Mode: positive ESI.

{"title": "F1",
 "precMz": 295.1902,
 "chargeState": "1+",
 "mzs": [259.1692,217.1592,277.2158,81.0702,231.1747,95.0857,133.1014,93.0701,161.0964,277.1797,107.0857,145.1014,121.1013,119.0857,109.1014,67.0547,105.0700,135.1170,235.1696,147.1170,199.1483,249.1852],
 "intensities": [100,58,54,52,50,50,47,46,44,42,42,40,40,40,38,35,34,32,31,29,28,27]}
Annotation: Ion formula C17H27O4+; adduct and structure open. It comes off at 3.9 min.
Fragment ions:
67.0547 = C5H7+
81.0702 = C6H9+
93.0701 = C7H9+
95.0857 = C7H11+
105.0700 = C8H9+
107.0857 = C8H11+
109.1014 = C8H13+
119.0857 = C9H11+
135.1170 = C10H15+
145.1014 = C11H13+
147.1170 = C11H15+
161.0964 = C11H13O+
199.1483 = C15H19+
217.1592 = C15H21O+
231.1747 = C16H23O+
235.1696 = C15H23O2+
249.1852 = C16H25O2+
259.1692 = C17H23O2+
277.1797 = C17H25O3+

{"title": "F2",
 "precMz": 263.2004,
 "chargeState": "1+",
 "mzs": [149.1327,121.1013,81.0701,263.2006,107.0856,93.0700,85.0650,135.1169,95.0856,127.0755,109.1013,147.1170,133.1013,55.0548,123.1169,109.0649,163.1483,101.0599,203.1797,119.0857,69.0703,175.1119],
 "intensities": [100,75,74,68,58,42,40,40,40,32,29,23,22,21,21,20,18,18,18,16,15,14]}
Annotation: Formula only (level 4): ion C17H27O2+; adduct uncertain. It comes off at 4.0 min.
Fragment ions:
55.0548 = C4H7+
69.0703 = C5H9+
81.0701 = C6H9+
85.0650 = C5H9O+
93.0700 = C7H9+
95.0856 = C7H11+
101.0599 = C5H9O2+
107.0856 = C8H11+
109.0649 = C7H9O+
109.1013 = C8H13+
119.0857 = C9H11+
123.1169 = C9H15+
127.0755 = C7H11O2+
135.1169 = C10H15+
147.1170 = C11H15+
149.1327 = C11H17+
163.1483 = C12H19+
175.1119 = C12H15O+
203.1797 = C15H23+
263.2006 = C17H27O2+ precursor

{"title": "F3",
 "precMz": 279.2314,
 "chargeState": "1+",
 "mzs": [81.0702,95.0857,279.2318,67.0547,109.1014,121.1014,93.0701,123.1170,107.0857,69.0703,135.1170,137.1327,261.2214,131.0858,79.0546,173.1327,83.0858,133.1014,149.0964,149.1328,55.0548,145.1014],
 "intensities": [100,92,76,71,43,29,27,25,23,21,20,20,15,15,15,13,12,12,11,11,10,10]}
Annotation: Ion formula C18H31O2+; adduct and structure open. Likely class: Fatty Acyls. It comes off at 4.1 min.
Fragment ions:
55.0548 = C4H7+
67.0547 = C5H7+
69.0703 = C5H9+
79.0546 = C6H7+
81.0702 = C6H9+
83.0858 = C6H11+
93.0701 = C7H9+
95.0857 = C7H11+
107.0857 = C8H11+
109.1014 = C8H13+
123.1170 = C9H15+
131.0858 = C10H11+
135.1170 = C10H15+
137.1327 = C10H17+
145.1014 = C11H13+
149.0964 = C10H13O+
149.1328 = C11H17+
261.2214 = C18H29O+
279.2318 = C18H31O2+ precursor

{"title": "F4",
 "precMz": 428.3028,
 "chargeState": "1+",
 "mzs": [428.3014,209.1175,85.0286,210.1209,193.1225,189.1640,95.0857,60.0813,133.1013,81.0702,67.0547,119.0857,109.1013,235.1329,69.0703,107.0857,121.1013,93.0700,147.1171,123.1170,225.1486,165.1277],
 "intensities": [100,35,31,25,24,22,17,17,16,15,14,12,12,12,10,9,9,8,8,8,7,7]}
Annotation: CAR 16:2;O2, C23H41NO6, [M+H]+; acylcarnitine by its class-specific fragments. Only the carbons, unsaturation and extra oxygens of the chain are known. It comes off at 4.0 min.
Fragment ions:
60.0813 = C3H10N+
67.0547 = C5H7+
69.0703 = C5H9+
81.0702 = C6H9+
85.0286 = C4H5O2+
93.0700 = C7H9+
95.0857 = C7H11+
107.0857 = C8H11+
109.1013 = C8H13+
119.0857 = C9H11+
123.1170 = C9H15+
147.1171 = C11H15+
165.1277 = C11H17O+
189.1640 = C14H21+
193.1225 = C12H17O2+
209.1175 = C12H17O3+
225.1486 = C13H21O3+
235.1329 = C14H19O3+
428.3014 = C23H42NO6+ precursor

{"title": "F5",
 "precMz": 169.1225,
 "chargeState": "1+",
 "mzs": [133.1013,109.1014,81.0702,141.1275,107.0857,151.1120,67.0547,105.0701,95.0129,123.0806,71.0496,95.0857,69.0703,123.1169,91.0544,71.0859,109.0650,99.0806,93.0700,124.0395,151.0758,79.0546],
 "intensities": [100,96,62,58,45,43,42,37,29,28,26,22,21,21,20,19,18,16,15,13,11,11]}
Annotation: Ion formula C10H17O2+; adduct and structure open. Likely class: Lactones. It comes off at 4.0 min.
Fragment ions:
67.0547 = C5H7+
69.0703 = C5H9+
71.0496 = C4H7O+
71.0859 = C5H11+
79.0546 = C6H7+
81.0702 = C6H9+
91.0544 = C7H7+
93.0700 = C7H9+
95.0857 = C7H11+
99.0806 = C6H11O+
105.0701 = C8H9+
107.0857 = C8H11+
109.0650 = C7H9O+
109.1014 = C8H13+
123.0806 = C8H11O+
123.1169 = C9H15+
141.1275 = C9H17O+
151.1120 = C10H15O+

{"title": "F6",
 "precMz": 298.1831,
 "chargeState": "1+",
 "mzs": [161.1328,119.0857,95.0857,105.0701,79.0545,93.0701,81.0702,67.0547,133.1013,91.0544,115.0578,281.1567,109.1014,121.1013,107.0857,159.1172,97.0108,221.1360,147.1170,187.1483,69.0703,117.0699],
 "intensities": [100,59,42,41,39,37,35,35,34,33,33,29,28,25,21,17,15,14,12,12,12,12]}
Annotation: Precursor ion composition C16H28NO2S+; no structure assigned. It comes off at 4.0 min.
Fragment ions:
67.0547 = C5H7+
69.0703 = C5H9+
79.0545 = C6H7+
81.0702 = C6H9+
91.0544 = C7H7+
93.0701 = C7H9+
95.0857 = C7H11+
97.0108 = C5H5S+
105.0701 = C8H9+
107.0857 = C8H11+
109.1014 = C8H13+
115.0578 = C6H11S+
117.0699 = C9H9+
119.0857 = C9H11+
147.1170 = C11H15+
159.1172 = C12H15+
161.1328 = C12H17+
187.1483 = C14H19+
281.1567 = C16H25O2S+

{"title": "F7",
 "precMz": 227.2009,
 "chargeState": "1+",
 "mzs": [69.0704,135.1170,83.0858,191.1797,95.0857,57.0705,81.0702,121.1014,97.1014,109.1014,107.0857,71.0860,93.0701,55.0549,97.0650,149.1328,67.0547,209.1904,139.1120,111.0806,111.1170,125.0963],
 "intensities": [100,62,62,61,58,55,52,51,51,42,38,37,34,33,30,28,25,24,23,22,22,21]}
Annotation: Ion formula C14H27O2+; adduct and structure open. It comes off at 4.1 min.
Fragment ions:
55.0549 = C4H7+
57.0705 = C4H9+
67.0547 = C5H7+
69.0704 = C5H9+
71.0860 = C5H11+
81.0702 = C6H9+
83.0858 = C6H11+
93.0701 = C7H9+
95.0857 = C7H11+
97.0650 = C6H9O+
97.1014 = C7H13+
107.0857 = C8H11+
109.1014 = C8H13+
111.0806 = C7H11O+
111.1170 = C8H15+
125.0963 = C8H13O+
139.1120 = C9H15O+
149.1328 = C11H17+
191.1797 = C14H23+
209.1904 = C14H25O+

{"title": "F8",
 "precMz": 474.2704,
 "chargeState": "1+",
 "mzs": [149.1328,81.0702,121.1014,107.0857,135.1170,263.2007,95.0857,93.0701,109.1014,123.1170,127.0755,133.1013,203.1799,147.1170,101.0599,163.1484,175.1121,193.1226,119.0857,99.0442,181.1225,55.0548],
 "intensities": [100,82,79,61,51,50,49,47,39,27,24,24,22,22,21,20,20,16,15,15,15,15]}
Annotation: Ion C23H40NO9+, likely [M+NH4]+ of C23H36O9; structure open. It comes off at 4.0 min.
Fragment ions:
55.0548 = C4H7+
81.0702 = C6H9+
93.0701 = C7H9+
95.0857 = C7H11+
99.0442 = C5H7O2+
101.0599 = C5H9O2+
107.0857 = C8H11+
109.1014 = C8H13+
119.0857 = C9H11+
123.1170 = C9H15+
127.0755 = C7H11O2+
135.1170 = C10H15+
147.1170 = C11H15+
149.1328 = C11H17+
163.1484 = C12H19+
175.1121 = C12H15O+
181.1225 = C11H17O2+
193.1226 = C12H17O2+
203.1799 = C15H23+
263.2007 = C17H27O2+

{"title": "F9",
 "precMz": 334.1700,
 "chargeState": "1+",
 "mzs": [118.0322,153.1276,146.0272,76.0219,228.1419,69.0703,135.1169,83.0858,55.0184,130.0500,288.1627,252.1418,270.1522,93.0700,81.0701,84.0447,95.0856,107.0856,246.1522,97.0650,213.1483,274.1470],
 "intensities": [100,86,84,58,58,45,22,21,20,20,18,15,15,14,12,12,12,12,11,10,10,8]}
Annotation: Ion C15H28NO5S+, likely [M+H]+ of C15H27NO5S; structure open. Likely class: Carboxylic acids and derivatives. It comes off at 4.1 min.
Fragment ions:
55.0184 = C3H3O+
69.0703 = C5H9+
76.0219 = C2H6NS+
81.0701 = C6H9+
83.0858 = C6H11+
84.0447 = C4H6NO+
93.0700 = C7H9+
95.0856 = C7H11+
97.0650 = C6H9O+
107.0856 = C8H11+
118.0322 = C4H8NOS+
130.0500 = C5H8NO3+
135.1169 = C10H15+
146.0272 = C5H8NO2S+
153.1276 = C10H17O+
213.1483 = C12H21O3+
228.1419 = C12H22NOS+
246.1522 = C12H24NO2S+
252.1418 = C14H22NOS+
270.1522 = C14H24NO2S+
274.1470 = C13H24NO3S+
288.1627 = C14H26NO3S+
Chance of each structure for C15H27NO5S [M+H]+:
0.11 CCCCCCCC(CC(=O)O)SCC(NC(C)=O)C(=O)O (in silico)
0.04 CCCCCCCC(O)CC(=O)SCC(NC(C)=O)C(=O)O (in silico)
0.85 none of these

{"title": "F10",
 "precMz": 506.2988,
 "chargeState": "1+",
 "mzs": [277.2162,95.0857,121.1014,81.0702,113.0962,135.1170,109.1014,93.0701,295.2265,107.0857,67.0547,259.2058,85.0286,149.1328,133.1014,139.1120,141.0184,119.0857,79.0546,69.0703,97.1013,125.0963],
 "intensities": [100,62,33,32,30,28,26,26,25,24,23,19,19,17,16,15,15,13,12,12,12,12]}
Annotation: Ion C24H44NO10+, likely [M+NH4]+ of C24H40O10; structure open. It comes off at 4.0 min.
Fragment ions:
67.0547 = C5H7+
69.0703 = C5H9+
79.0546 = C6H7+
81.0702 = C6H9+
85.0286 = C4H5O2+
93.0701 = C7H9+
95.0857 = C7H11+
97.1013 = C7H13+
107.0857 = C8H11+
109.1014 = C8H13+
113.0962 = C7H13O+
119.0857 = C9H11+
125.0963 = C8H13O+
135.1170 = C10H15+
139.1120 = C9H15O+
141.0184 = C6H5O4+
149.1328 = C11H17+
259.2058 = C18H27O+
277.2162 = C18H29O2+
295.2265 = C18H31O3+

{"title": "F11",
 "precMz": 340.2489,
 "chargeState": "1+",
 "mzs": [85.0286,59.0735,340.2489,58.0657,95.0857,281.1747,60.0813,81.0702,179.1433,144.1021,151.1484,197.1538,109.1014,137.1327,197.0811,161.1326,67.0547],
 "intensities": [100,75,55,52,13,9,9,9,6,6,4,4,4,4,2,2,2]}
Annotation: CAR 12:2, C19H33NO4, [M+H]+; acylcarnitine by its class-specific fragments. Double-bond position and branching are not determined. It comes off at 4.1 min.
Fragment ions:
58.0657 = C3H8N+
60.0813 = C3H10N+
81.0702 = C6H9+
85.0286 = C4H5O2+
95.0857 = C7H11+
109.1014 = C8H13+
144.1021 = C7H14NO2+
151.1484 = C11H19+
179.1433 = C12H19O+
197.1538 = C12H21O2+
281.1747 = C16H25O4+
340.2489 = C19H34NO4+ precursor

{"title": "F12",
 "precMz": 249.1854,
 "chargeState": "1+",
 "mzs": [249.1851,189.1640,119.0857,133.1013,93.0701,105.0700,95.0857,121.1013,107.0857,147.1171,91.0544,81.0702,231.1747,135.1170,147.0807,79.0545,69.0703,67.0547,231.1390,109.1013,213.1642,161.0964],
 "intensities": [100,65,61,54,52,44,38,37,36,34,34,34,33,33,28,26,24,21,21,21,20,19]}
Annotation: Ion formula C16H25O2+; adduct and structure open. It comes off at 4.0 min.
Fragment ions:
67.0547 = C5H7+
69.0703 = C5H9+
79.0545 = C6H7+
81.0702 = C6H9+
91.0544 = C7H7+
93.0701 = C7H9+
95.0857 = C7H11+
105.0700 = C8H9+
107.0857 = C8H11+
109.1013 = C8H13+
119.0857 = C9H11+
135.1170 = C10H15+
147.0807 = C10H11O+
147.1171 = C11H15+
161.0964 = C11H13O+
189.1640 = C14H21+
213.1642 = C16H21+
231.1747 = C16H23O+
249.1851 = C16H25O2+ precursor

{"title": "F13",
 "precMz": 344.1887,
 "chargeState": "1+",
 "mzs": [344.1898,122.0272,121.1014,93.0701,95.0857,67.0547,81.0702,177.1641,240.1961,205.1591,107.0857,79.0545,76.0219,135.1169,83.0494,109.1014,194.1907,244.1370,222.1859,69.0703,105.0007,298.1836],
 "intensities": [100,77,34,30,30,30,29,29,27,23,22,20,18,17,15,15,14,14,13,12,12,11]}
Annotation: Ion formula C17H30NO4S+; adduct and structure open. Likely class: Carboxylic acids and derivatives. It comes off at 3.9 min.
Fragment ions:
67.0547 = C5H7+
69.0703 = C5H9+
76.0219 = C2H6NS+
79.0545 = C6H7+
81.0702 = C6H9+
83.0494 = C5H7O+
93.0701 = C7H9+
95.0857 = C7H11+
105.0007 = C3H5O2S+
107.0857 = C8H11+
109.1014 = C8H13+
122.0272 = C3H8NO2S+
135.1169 = C10H15+
177.1641 = C13H21+
194.1907 = C13H24N+
205.1591 = C14H21O+
222.1859 = C14H24NO+
240.1961 = C14H26NO2+
244.1370 = C12H22NO2S+
298.1836 = C16H28NO2S+
344.1898 = C17H30NO4S+ precursor

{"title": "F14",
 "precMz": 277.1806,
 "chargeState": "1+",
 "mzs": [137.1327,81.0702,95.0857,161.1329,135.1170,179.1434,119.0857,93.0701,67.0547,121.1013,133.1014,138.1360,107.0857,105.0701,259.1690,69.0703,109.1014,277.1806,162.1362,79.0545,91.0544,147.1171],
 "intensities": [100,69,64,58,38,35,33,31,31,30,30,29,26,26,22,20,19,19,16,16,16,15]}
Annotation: Ion formula probably C17H25O3+. It comes off at 4.0 min.
Fragment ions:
67.0547 = C5H7+
69.0703 = C5H9+
79.0545 = C6H7+
81.0702 = C6H9+
91.0544 = C7H7+
93.0701 = C7H9+
95.0857 = C7H11+
105.0701 = C8H9+
107.0857 = C8H11+
109.1014 = C8H13+
119.0857 = C9H11+
135.1170 = C10H15+
137.1327 = C10H17+
147.1171 = C11H15+
161.1329 = C12H17+
179.1434 = C12H19O+
259.1690 = C17H23O2+
277.1806 = C17H25O3+ precursor

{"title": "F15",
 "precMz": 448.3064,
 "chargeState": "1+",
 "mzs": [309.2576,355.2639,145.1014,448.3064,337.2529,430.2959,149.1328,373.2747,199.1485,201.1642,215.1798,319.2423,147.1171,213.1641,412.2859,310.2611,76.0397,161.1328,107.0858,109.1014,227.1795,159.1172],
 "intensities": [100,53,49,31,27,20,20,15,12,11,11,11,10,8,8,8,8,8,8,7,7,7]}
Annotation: Ion formula C26H42NO5+; adduct and structure open. It comes off at 4.1 min.
Fragment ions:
76.0397 = C2H6NO2+
107.0858 = C8H11+
109.1014 = C8H13+
145.1014 = C11H13+
147.1171 = C11H15+
149.1328 = C11H17+
159.1172 = C12H15+
161.1328 = C12H17+
199.1485 = C15H19+
201.1642 = C15H21+
213.1641 = C16H21+
215.1798 = C16H23+
227.1795 = C17H23+
309.2576 = C23H33+
319.2423 = C24H31+
337.2529 = C24H33O+
355.2639 = C24H35O2+
373.2747 = C24H37O3+
412.2859 = C26H38NO3+
430.2959 = C26H40NO4+
448.3064 = C26H42NO5+ precursor

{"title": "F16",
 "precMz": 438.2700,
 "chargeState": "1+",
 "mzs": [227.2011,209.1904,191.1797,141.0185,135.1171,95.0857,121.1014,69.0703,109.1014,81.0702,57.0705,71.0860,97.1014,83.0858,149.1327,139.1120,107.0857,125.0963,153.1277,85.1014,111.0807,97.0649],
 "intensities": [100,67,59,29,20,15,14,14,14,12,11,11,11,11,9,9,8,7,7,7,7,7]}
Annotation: Ion C20H40NO9+, likely [M+NH4]+ of C20H36O9; structure open. Likely class: Fatty Acyls. It comes off at 4.1 min.
Fragment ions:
57.0705 = C4H9+
69.0703 = C5H9+
71.0860 = C5H11+
81.0702 = C6H9+
83.0858 = C6H11+
85.1014 = C6H13+
95.0857 = C7H11+
97.0649 = C6H9O+
97.1014 = C7H13+
107.0857 = C8H11+
109.1014 = C8H13+
111.0807 = C7H11O+
125.0963 = C8H13O+
135.1171 = C10H15+
139.1120 = C9H15O+
141.0185 = C6H5O4+
149.1327 = C11H17+
153.1277 = C10H17O+
191.1797 = C14H23+
209.1904 = C14H25O+
227.2011 = C14H27O2+

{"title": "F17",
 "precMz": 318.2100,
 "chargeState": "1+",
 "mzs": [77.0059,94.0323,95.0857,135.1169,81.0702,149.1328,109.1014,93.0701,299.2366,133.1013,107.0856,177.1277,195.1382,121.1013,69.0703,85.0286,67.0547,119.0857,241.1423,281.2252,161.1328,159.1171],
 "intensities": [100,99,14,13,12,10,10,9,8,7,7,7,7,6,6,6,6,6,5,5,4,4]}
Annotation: Ion formula C16H32NO3S+; adduct and structure open. It comes off at 4.0 min.
Fragment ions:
67.0547 = C5H7+
69.0703 = C5H9+
77.0059 = C2H5OS+
81.0702 = C6H9+
85.0286 = C4H5O2+
93.0701 = C7H9+
94.0323 = C2H8NOS+
95.0857 = C7H11+
107.0856 = C8H11+
109.1014 = C8H13+
119.0857 = C9H11+
135.1169 = C10H15+
149.1328 = C11H17+
159.1171 = C12H15+
161.1328 = C12H17+
195.1382 = C12H19O2+

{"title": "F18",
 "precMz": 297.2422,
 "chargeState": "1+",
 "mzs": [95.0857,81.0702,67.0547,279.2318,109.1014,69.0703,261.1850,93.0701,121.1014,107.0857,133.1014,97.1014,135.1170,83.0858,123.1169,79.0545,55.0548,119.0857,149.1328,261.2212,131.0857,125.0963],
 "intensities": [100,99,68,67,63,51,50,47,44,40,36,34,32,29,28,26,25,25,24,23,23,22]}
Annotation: Ion formula C18H33O3+; adduct and structure open. Possibly formed in the source. It comes off at 4.2 min.
Fragment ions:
55.0548 = C4H7+
67.0547 = C5H7+
69.0703 = C5H9+
79.0545 = C6H7+
81.0702 = C6H9+
83.0858 = C6H11+
93.0701 = C7H9+
95.0857 = C7H11+
97.1014 = C7H13+
107.0857 = C8H11+
109.1014 = C8H13+
119.0857 = C9H11+
123.1169 = C9H15+
125.0963 = C8H13O+
131.0857 = C10H11+
135.1170 = C10H15+
149.1328 = C11H17+
261.2212 = C18H29O+
279.2318 = C18H31O2+

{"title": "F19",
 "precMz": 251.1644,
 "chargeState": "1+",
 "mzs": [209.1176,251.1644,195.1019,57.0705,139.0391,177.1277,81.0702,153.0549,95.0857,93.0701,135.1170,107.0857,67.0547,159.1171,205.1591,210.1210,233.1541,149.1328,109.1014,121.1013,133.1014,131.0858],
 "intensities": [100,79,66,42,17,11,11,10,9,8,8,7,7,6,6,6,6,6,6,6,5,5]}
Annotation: Ion formula C15H23O3+; adduct and structure open. It comes off at 4.0 min.
Fragment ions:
57.0705 = C4H9+
67.0547 = C5H7+
81.0702 = C6H9+
93.0701 = C7H9+
95.0857 = C7H11+
107.0857 = C8H11+
109.1014 = C8H13+
131.0858 = C10H11+
135.1170 = C10H15+
139.0391 = C7H7O3+
149.1328 = C11H17+
153.0549 = C8H9O3+
159.1171 = C12H15+
177.1277 = C12H17O+
195.1019 = C11H15O3+
205.1591 = C14H21O+
209.1176 = C12H17O3+
233.1541 = C15H21O2+
251.1644 = C15H23O3+ precursor

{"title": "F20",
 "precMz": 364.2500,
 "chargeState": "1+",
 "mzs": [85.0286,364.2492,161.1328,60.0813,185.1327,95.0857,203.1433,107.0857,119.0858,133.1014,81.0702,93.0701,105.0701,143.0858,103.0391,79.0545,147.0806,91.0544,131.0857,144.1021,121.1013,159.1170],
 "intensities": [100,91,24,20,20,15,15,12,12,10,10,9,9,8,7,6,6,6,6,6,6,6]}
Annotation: acylcarnitine; CAR 14:4; C21H33NO4; [M+H]+. It comes off at 4.1 min.
Fragment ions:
60.0813 = C3H10N+
79.0545 = C6H7+
81.0702 = C6H9+
85.0286 = C4H5O2+
91.0544 = C7H7+
93.0701 = C7H9+
95.0857 = C7H11+
103.0391 = C4H7O3+
105.0701 = C8H9+
107.0857 = C8H11+
119.0858 = C9H11+
131.0857 = C10H11+
143.0858 = C11H11+
144.1021 = C7H14NO2+
147.0806 = C10H11O+
159.1170 = C12H15+
161.1328 = C12H17+
185.1327 = C14H17+
203.1433 = C14H19O+
364.2492 = C21H34NO4+ precursor

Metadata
Sample origin: Homo sapiens
MS platform: Q Exactive
Study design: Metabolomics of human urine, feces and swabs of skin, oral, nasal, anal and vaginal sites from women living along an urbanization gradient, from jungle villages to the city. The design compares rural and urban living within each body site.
Sample: clinical group: healthy; material: urine; method: C18 positive ESI, Q Exactive; extract: methanol
Title: Amerindians UrbanizationGradient
